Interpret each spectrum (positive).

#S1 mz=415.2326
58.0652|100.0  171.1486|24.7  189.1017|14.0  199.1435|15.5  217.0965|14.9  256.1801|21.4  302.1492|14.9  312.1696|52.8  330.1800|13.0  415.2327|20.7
Fragment formulas: 312.1696 C18H22N3O2+, 256.1801 C16H22N3+, 171.1486 C9H19N2O+, 58.0652 C3H8N+. Neutral formula C22H30N4O4 ([M+H]+); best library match Tentoxin, SMILES O=C1CNC(=O)C(=Cc2ccccc2)N(C)C(=O)C(CC(C)C)NC(=O)C(C)N1C. A positional isomer or stereoisomer could give the same spectrum. Retention 273 s.

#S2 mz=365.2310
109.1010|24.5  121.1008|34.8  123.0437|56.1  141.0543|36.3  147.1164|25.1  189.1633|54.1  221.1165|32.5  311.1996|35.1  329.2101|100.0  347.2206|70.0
The ion is C21H33O5+. Retention 273 s.

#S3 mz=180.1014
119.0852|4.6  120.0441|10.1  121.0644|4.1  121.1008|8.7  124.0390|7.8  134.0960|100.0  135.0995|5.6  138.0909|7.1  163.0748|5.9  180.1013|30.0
Main product ions: 163.0748 C10H11O2+, 138.0909 C8H12NO+, 134.0960 C9H12N+, 124.0390 C6H6NO2+, 121.1008 C9H13+, 120.0441 C7H6NO+. The ion is C10H14NO2+. May be an in-source fragment. Retention 274 s.

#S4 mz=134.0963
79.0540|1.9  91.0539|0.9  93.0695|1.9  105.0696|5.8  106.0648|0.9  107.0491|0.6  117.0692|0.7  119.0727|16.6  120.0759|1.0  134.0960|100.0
Fragment formulas: 105.0696 C8H9+, 93.0695 C7H9+, 91.0539 C7H7+, 79.0540 C6H7+. The ion is C9H12N+. May be an in-source fragment. Retention 277 s.

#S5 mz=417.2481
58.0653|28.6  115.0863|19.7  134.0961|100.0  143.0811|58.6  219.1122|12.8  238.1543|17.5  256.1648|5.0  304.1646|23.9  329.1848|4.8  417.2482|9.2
Fragment formulas: 304.1646 C16H22N3O3+, 238.1543 C12H20N3O2+, 143.0811 C6H11N2O2+, 134.0961 C9H12N+, 115.0863 C5H11N2O+, 58.0653 C3H8N+. Likely formula C22H32N4O4 ([M+H]+, ion C22H33N4O4+). Retention 278 s.
Ranked candidates for C22H32N4O4 [M+H]+: CC(C)CC1N=C(O)C(C)N(C)C(=O)CN=C(O)C(Cc2ccccc2)N(C)C1=O: 14% | CC(C)CC1NC(=O)C(Cc2ccccc2)N(C)C(=O)CNC(=O)C(C)N(C)C1=O (in silico): 3% | other: 83%

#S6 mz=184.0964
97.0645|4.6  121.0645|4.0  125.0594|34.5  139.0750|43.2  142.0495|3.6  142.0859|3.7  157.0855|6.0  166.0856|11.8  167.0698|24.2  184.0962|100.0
Assigned ions: 139.0750 C8H11O2+, 125.0594 C7H9O2+. Likely formula C9H13NO3 ([M+H]+, ion C9H14NO3+). Retention 279 s.
Ranked candidates for C9H13NO3 [M+H]+: 3-Aipta, CC(=O)C1=C(O)C(C(C)C)NC1=O: 15% | other: 85%

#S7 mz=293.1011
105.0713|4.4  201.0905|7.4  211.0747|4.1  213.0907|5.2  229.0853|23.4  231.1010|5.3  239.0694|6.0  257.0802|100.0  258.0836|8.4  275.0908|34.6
Peaks explained: 275.0908 C15H15O5+, 257.0802 C15H13O4+, 229.0853 C14H13O3+, 201.0905 C13H13O2+. Level 3: C15H16O6 | [M+H]+ | Altenuene or isomer | COc1cc(O)c2c(c1)C1=CC(O)C(O)CC1(C)OC2=O. Retention 282 s.

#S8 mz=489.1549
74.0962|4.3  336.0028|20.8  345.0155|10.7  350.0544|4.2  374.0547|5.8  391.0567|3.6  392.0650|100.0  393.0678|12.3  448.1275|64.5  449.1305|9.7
No confident match or formula. Retention 285 s.

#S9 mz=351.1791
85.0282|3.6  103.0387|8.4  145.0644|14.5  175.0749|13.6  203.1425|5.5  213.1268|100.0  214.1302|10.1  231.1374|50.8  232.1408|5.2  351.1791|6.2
Assigned ions: 231.1374 C15H19O2+, 213.1268 C15H17O+, 203.1425 C14H19O+, 175.0749 C11H11O2+, 145.0644 C10H9O+, 103.0387 C4H7O3+. Likely formula C19H26O6 ([M+H]+, ion C19H27O6+). Retention 287 s.

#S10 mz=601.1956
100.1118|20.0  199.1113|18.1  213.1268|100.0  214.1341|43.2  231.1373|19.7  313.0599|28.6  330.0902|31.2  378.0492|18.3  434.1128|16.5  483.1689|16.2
Unknown. Retention 288 s.

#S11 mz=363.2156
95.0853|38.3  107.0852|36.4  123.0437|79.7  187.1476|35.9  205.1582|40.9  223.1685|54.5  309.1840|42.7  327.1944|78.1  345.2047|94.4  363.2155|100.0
Fragments: 345.2047 C21H29O4+, 327.1944 C21H27O3+, 309.1840 C21H25O2+, 223.1685 C14H23O2+, 205.1582 C14H21O+, 123.0437 C7H7O2+. Likely formula C21H30O5 ([M+H]+, ion C21H31O5+). Retention 289 s.
Ranked candidates for C21H30O5 [M+H]+: Tricycloalternarene K, CC(CCCC(C)C1=CCC2(C)OC3=C(CC12)C(=O)CCC3O)C(=O)O: 8% | CC(CCCC(C)C1=CCC2(C)OC3=C(CC12)C(=O)C(O)CC3)C(=O)O: 4% | CC(C=O)=CCCC(C)C1=CCC(C)(O)C1CC1=C(O)CCC(O)C1=O: 3% | other: 85%

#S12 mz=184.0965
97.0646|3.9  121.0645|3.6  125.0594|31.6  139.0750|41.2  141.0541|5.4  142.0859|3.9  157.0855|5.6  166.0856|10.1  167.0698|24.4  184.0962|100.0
Assigned ions: 167.0698 C9H11O3+, 166.0856 C9H12NO2+, 139.0750 C8H11O2+, 125.0594 C7H9O2+. Likely formula C9H13NO3 ([M+H]+, ion C9H14NO3+). Retention 290 s.
Ranked candidates for C9H13NO3 [M+H]+: 3-Aipta, CC(=O)C1=C(O)C(C(C)C)NC1=O: 15% | other: 85%

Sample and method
Organism: Alternaria
Instrument: Q Exactive
Study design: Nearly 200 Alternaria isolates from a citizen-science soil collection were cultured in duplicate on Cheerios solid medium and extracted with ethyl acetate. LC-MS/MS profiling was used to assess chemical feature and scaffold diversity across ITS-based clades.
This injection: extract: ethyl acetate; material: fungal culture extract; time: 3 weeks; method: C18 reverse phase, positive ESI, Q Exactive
Title: Chemical and Genetic Fungal Diversity
MassIVE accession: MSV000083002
